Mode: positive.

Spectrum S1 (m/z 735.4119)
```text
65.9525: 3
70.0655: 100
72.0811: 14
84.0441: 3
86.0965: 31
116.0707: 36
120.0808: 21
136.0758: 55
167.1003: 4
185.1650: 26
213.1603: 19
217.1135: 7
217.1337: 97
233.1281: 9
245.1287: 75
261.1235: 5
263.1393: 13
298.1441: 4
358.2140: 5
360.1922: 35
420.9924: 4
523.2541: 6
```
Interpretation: Assigned ions: 245.1287 C14H17N2O2+, 217.1337 C13H17N2O+, 136.0758 C8H10NO+, 70.0655 C4H8N+. C39H55N6O8+; most likely C39H54N6O8 as [M+H]+. No structure assigned. Class: Polypeptides. Confidence 0.97. Elutes at 401 s.
Chance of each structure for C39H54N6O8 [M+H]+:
  CC(C)CC(N)C(=O)NC(C(=O)NC(Cc1ccc(O)cc1)C(=O)N1CCCC1C(=O)NC(Cc1ccccc1)C(=O)N1CCCC1C(=O)O)C(C)C (0.51)
  not listed (0.49)

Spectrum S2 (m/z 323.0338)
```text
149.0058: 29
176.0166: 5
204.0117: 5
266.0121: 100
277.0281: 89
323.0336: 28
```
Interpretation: Assigned ions: 277.0281 C12H9N2O4S+, 266.0121 C11H8NO5S+, 149.0058 C8H5OS+. C13H11N2O6S+; most likely C13H10N2O6S as [M+H]+. No structure assigned. Class: Carboxylic acids and derivatives. Confidence 1.00. Elutes at 404 s.

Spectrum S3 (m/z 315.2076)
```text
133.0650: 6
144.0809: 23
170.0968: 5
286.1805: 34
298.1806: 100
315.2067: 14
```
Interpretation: Assigned ions: 298.1806 C19H24NO2+, 286.1805 C18H24NO2+, 170.0968 C12H12N+, 144.0809 C10H10N+, 133.0650 C9H9O+. C19H27N2O2+; most likely C19H26N2O2 as [M+H]+. No structure assigned. Confidence 0.82. Elutes at 405 s.
Chance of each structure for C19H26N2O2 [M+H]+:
  O=C(O)CCCCCCCC1NCCc2c1[nH]c1ccccc21 (in silico) (0.17)
  not listed (0.83)

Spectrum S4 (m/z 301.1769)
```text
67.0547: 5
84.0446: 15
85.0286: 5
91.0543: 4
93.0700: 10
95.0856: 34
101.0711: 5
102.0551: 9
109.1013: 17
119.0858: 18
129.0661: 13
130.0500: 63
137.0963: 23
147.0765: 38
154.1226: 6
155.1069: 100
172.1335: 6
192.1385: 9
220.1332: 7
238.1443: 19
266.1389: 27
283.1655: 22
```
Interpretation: Fragments: 155.1069 C9H15O2+, 147.0765 C5H11N2O3+, 130.0500 C5H8NO3+, 95.0856 C7H11+. C14H25N2O5+; most likely C14H24N2O5 as [M+H]+. No structure assigned. Confidence 0.96. Elutes at 406 s.

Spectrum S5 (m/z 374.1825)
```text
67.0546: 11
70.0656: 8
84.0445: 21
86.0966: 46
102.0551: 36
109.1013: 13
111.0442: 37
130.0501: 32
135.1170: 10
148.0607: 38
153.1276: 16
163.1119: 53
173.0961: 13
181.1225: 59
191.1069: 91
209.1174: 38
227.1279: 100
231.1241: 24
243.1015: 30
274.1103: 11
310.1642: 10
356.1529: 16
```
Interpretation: Fragments: 227.1279 C12H19O4+, 209.1174 C12H17O3+, 191.1069 C12H15O2+, 181.1225 C11H17O2+, 163.1119 C11H15O+, 86.0966 C5H12N+. C17H28NO8+; most likely C17H27NO8 as [M+H]+. No structure assigned. Class: Carboxylic acids and derivatives. Confidence 0.97. Elutes at 407 s.
Chance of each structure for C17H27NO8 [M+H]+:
  O=C(O)CCC(=O)CCCCCCCC(=O)NC(CCC(=O)O)C(=O)O (in silico) (0.05)
  O=C(O)CCCCCCCC(=O)CCC(=O)NC(CCC(=O)O)C(=O)O (in silico) (0.05)
  not listed (0.90)

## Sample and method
Organism: Bacteroides thetaiotaomicron
Acquired on: Q Exactive
Sample metadata: strain: VPI-5482; treatment: Tomato extract; method: C18 reverse phase, positive mode, Q Exactive; time: 72 h; extract: C18 SPE, methanol-water (1:1); medium: PSB
Title: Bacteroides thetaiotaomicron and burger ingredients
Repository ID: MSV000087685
